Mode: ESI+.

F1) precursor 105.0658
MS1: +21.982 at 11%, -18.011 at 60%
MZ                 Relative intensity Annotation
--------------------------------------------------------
40.9676            67
43.0177            625                C2H3O+
44.0494            64                 C2H6N+
45.0445            674
50.9518            67
60.0441            93                 C2H6NO+
60.0806            150
61.0281            406                C2H5O2+
64.9437            62
87.0550            1000               C3H7N2O+
105.0654           458                C3H9N2O2+ (precursor)
105.0694           135
Call: Ion C3H9N2O2+, likely [M+H]+ of C3H8N2O2; structure open. Retention time: 5.7 min. Collision energy 35.
Possible structures for C3H8N2O2 [M+H]+ (probability): 3-hydrazinylpropanoic acid, NNCCC(=O)O 7% | CN=NC(C)(O)O (in silico) 7% | not listed 86%

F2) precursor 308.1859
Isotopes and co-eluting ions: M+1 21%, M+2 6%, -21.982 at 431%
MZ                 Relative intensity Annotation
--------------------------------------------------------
57.0697            45                 C4H9+
60.0804            34
85.0281            1000               C4H5O2+
89.0594            66
123.0437           37
147.0800           157                C10H11O+
165.0903           78                 C10H13O2+
249.1110           46                 C14H17O4+
308.1856           38                 C17H26NO4+ (precursor)
Call: The ion is C17H26NO4+. Retention time: 5.7 min. Collision energy 35.

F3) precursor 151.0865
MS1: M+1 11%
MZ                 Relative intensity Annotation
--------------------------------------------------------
45.0333            272                C2H5O+
79.0540            52                 C6H7+
95.0489            39
106.0648           96                 C7H8N+
107.0488           1000               C7H7O+
134.0597           195                C8H8NO+
151.0862           372                C8H11N2O+ (precursor)
Call: Ion C8H11N2O+, likely [M+H]+ of C8H10N2O; structure open. Retention time: 5.8 min. Collision energy 35.
Possible structures for C8H10N2O [M+H]+ (probability): 2-(2-hydroxyphenyl)ethanimidamide, N=C(N)Cc1ccccc1O 8% | 2-(4-hydroxyphenyl)ethanimidamide, N=C(N)Cc1ccc(O)cc1 7% | not listed 85%

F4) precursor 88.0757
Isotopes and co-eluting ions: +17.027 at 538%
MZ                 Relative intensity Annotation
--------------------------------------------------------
42.0336            281                C2H4N+
43.0176            77                 C2H3O+
44.0493            321                C2H6N+
45.0333            330                C2H5O+
58.0648            108                C3H8N+
67.0690            73
68.9761            71
70.0648            464                C4H8N+
70.0670            126
88.0753            1000               C4H10NO+ (precursor)
Call: The ion is C4H10NO+. Retention time: 5.8 min. Collision energy 35.

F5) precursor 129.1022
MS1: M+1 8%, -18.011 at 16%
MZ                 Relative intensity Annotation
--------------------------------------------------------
41.0384            120                C3H5+
42.0336            452                C2H4N+
43.0540            43                 C3H7+
44.0493            1000               C2H6N+
59.0601            400                C2H7N2+
68.0492            468                C4H6N+
70.0648            286                C4H8N+
71.0489            151                C4H7O+
80.9884            39
82.0522            96
83.0602            59                 C4H7N2+
84.0803            76                 C5H10N+
85.0757            75                 C4H9N2+
88.0756            61                 C4H10NO+
111.0551           84
111.0912           390                C6H11N2+
129.1017           821                C6H13N2O+ (precursor)
Call: Ion C6H13N2O+, likely [M+H]+ of C6H12N2O; structure open. Retention time: 5.9 min. Collision energy 35.
Possible structures for C6H12N2O [M+H]+ (probability): CC1=NC(C)CC(O)N1 (in silico) 10% | N-ethenyl-2-hydroxy-N'-methylpropanimidamide, C=CNC(=NC)C(C)O 4% | not listed 86%

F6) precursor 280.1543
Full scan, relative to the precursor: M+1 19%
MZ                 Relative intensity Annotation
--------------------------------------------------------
60.0805            101                C3H10N+
85.0281            1000               C4H5O2+
91.0539            103                C7H7+
165.0726           36
280.1536           52                 C15H22NO4+ (precursor)
Call: The ion is C15H22NO4+. Class: Fatty Acyls. Retention time: 6.0 min. Collision energy 35.

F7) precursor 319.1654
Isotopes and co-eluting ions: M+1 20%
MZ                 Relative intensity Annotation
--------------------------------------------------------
51.0147            39
60.0805            105                C3H10N+
61.9141            42
65.9051            40
79.0689            37
83.0679            45
85.0281            1000               C4H5O2+
88.0630            36
99.0477            43
130.0647           939                C9H8N+
143.1076           43
176.0700           115                C10H10NO2+
303.8058           39
303.8283           35
319.1646           120                C17H23N2O4+ (precursor)
Call: The ion is C17H23N2O4+. Retention time: 6.1 min. Collision energy 35.

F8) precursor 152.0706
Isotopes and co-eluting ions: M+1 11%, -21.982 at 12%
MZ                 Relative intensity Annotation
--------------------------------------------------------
45.0333            87                 C2H5O+
55.0839            78
58.0649            463
59.0727            339
61.9019            77
70.9080            93
79.0539            137                C6H7+
99.0975            84
106.0648           231                C7H8N+
107.0725           859                C7H9N+•
108.0805           141                C7H10N+
124.0752           190                C7H10NO+
134.0594           137                C8H8NO+
152.0702           1000               C8H10NO2+ (precursor)
Call: Ion C8H10NO2+, likely [M+H]+ of C8H9NO2; structure open. Class: Pyridines and derivatives. Retention time: 6.1 min. Collision energy 35.

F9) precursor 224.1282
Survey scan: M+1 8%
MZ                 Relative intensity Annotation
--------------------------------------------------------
60.0805            1000               C3H10N+
91.0538            93                 C7H7+
95.0488            393                C6H7O+
103.0536           35
119.0488           247                C8H7O+
123.0437           595                C7H7O2+
147.0436           92                 C9H7O2+
165.0541           149                C9H9O3+
224.1275           69                 C12H18NO3+ (precursor)
Call: The ion is C12H18NO3+. Class: Carboxylic acids and derivatives. Retention time: 6.1 min. Collision energy 35.

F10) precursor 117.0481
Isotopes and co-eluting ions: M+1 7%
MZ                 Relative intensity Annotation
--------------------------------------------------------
42.0337            354                C2H4N+
59.0601            1000               C2H7N2+
89.0165            47                 C2H5N2S+
102.0242           38
117.0476           32                 C4H9N2S+ (precursor)
Call: The ion is C4H9N2S+. Retention time: 6.1 min. Collision energy 35.

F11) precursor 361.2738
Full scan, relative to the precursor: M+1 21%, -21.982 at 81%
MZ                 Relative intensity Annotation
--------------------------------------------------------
53.9823            524
55.0540            790                C4H7+
65.9989            438
69.0697            657                C5H9+
81.0697            805                C6H9+
91.0538            750                C7H7+
93.0695            1000               C7H9+
95.0852            775                C7H11+
119.0853           698                C9H11+
249.1329           593
279.7242           586
332.2561           571
Call: The ion is C23H37O3+. Retention time: 6.2 min. Collision energy 35.

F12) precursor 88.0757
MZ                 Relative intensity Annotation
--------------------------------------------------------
42.0337            260                C2H4N+
43.0177            152                C2H3O+
44.0493            286                C2H6N+
45.0334            175                C2H5O+
54.9754            76
70.0649            430                C4H8N+
88.0754            1000               C4H10NO+ (precursor)
Call: The ion is C4H10NO+. Retention time: 6.2 min. Collision energy 35.

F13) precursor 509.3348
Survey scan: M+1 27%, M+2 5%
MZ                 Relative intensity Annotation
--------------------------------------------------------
86.0962            103                C5H12N+
124.9996           59                 C2H6O4P+
184.0733           1000               C5H15NO4P+
Call: The ion is C24H50N2O7P+. Retention time: 6.2 min. Collision energy 35.
Possible structures for C24H49N2O7P [M+H]+ (probability): CCCCCCCCCCCCCCCC(=O)NC(COP(=O)([O-])OCC[N+](C)(C)C)C(=O)O 14% | not listed 86%

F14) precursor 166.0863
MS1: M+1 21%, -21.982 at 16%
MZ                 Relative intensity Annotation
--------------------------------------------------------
42.0337            51                 C2H4N+
53.0384            36
83.0602            54
93.0574            38
94.0648            1000               C6H8N+
103.0537           32
120.0805           213                C8H10N+
121.0880           47
124.0865           143
166.0858           351                C9H12NO2+ (precursor)
Call: The ion is C9H12NO2+. Retention time: 6.3 min. Collision energy 35.
Possible structures for C9H12NO2 [M]+ (probability): Cc1cc[n+](C(C)C(=O)O)cc1 (in silico) 5% | Cc1cccc[n+]1C(C)C(=O)O (in silico) 4% | 3-(4-methylpyridin-1-ium-1-yl)propanoic acid, Cc1cc[n+](CCC(=O)O)cc1 4% | 2-(3-methylpyridin-1-ium-1-yl)propanoic acid, Cc1ccc[n+](C(C)C(=O)O)c1 4% | not listed 83%

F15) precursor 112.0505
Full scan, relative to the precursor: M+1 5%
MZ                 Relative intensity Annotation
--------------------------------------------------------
41.0384            188
42.0337            126                C2H4N+
43.0289            96
44.9050            47
52.0180            59                 C3H2N+
67.0039            43
67.0288            94                 C3H3N2+
68.0128            60                 C3H2NO+
69.0332            238
69.0444            209                C3H5N2+
70.0397            63
70.0649            120
75.0452            44
84.0806            83
94.0398            97                 C4H4N3+
95.0236            552                C4H3N2O+
112.0501           1000               C4H6N3O+ (precursor)
Call: [M+H]+ of C4H5N3O. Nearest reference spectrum Cytosine, Nc1ccnc(=O)[nH]1; the fit is partial, so an isomer is as likely. (Organoheterocyclic compounds > Diazines). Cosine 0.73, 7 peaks. Retention time: 6.3 min. Collision energy 35.

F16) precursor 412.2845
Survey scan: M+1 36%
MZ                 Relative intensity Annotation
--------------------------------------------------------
59.0601            254
76.0390            1000               C2H6NO2+
81.0695            289                C6H9+
85.0645            185                C5H9O+
91.0539            190                C7H7+
93.0695            284                C7H9+
95.0852            398                C7H11+
105.0695           313                C8H9+
107.0852           417                C8H11+
109.1008           254                C8H13+
119.0851           309                C9H11+
121.1008           204                C9H13+
131.0851           259                C10H11+
133.1009           313                C10H13+
135.1165           179                C10H15+
143.0851           235                C11H11+
145.1007           448                C11H13+
147.1164           392                C11H15+
157.1008           203                C12H13+
158.0807           718                C7H12NO3+
159.1162           486                C12H15+
161.1319           201                C12H17+
171.1163           212                C13H15+
183.1166           180                C14H15+
185.1320           221                C14H17+
199.1475           470                C15H19+
209.1319           761                C16H17+
211.1474           227                C16H19+
213.1632           642                C16H21+
225.1637           245                C17H21+
227.1427           521                C16H19O+
227.1790           231                C17H23+
241.1950           212                C18H25+
319.2412           411                C24H31+
337.2518           828                C24H33O+
412.2839           800                C26H38NO3+ (precursor)
Call: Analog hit: Glycoursodeoxycholic acid | CC(CCC(=O)NCC(=O)O)C1CCC2C3C(O)CC4CC(O)CCC4(C)C3CCC12C | [M+H-2H2O]+ | delta -2.0157 | -H2. 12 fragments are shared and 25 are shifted. That gives C26H38NO3+. The link is tentative. Retention time: 6.3 min. Collision energy 35.

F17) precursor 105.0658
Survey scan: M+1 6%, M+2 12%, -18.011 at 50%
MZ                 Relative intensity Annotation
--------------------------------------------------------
43.0177            620                C2H3O+
44.0493            136                C2H6N+
45.0333            289                C2H5O+
45.0446            750
46.0368            84
58.0649            141
59.0684            62
59.0728            63
60.0443            127                C2H6NO+
60.0805            442
61.0282            339                C2H5O2+
61.0839            151
87.0550            1000               C3H7N2O+
95.0489            70
105.0655           378                C3H9N2O2+ (precursor)
105.0696           105
Call: Ion C3H9N2O2+, likely [M+H]+ of C3H8N2O2; structure open. Retention time: 6.3 min. Collision energy 35.
Possible structures for C3H8N2O2 [M+H]+ (probability): 3-hydrazinylpropanoic acid, NNCCC(=O)O 7% | CN=NC(C)(O)O (in silico) 7% | not listed 86%

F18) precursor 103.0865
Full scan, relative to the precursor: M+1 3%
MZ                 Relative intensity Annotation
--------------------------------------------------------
42.0337            846                C2H4N+
43.0177            42                 C2H3O+
44.0493            1000               C2H6N+
45.0333            448                C2H5O+
59.0601            100                C2H7N2+
62.0315            33
62.0598            469                C2H8NO+
85.0757            64                 C4H9N2+
86.0597            33
103.0862           661                C4H11N2O+ (precursor)
Call: The ion is C4H11N2O+. Class: Organonitrogen compounds. Retention time: 6.3 min. Collision energy 35.

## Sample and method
Organism: Homo sapiens
Instrument: Thermo Orbitrap Fusion Lumos Tribrid
Material: bone marrow serum
Method: HILIC positive
Clinical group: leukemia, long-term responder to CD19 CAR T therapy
Time: day 28 after CAR T infusion
Treatment: CD19 CAR T cell therapy
Run details: outcome: Long-term responders
Project: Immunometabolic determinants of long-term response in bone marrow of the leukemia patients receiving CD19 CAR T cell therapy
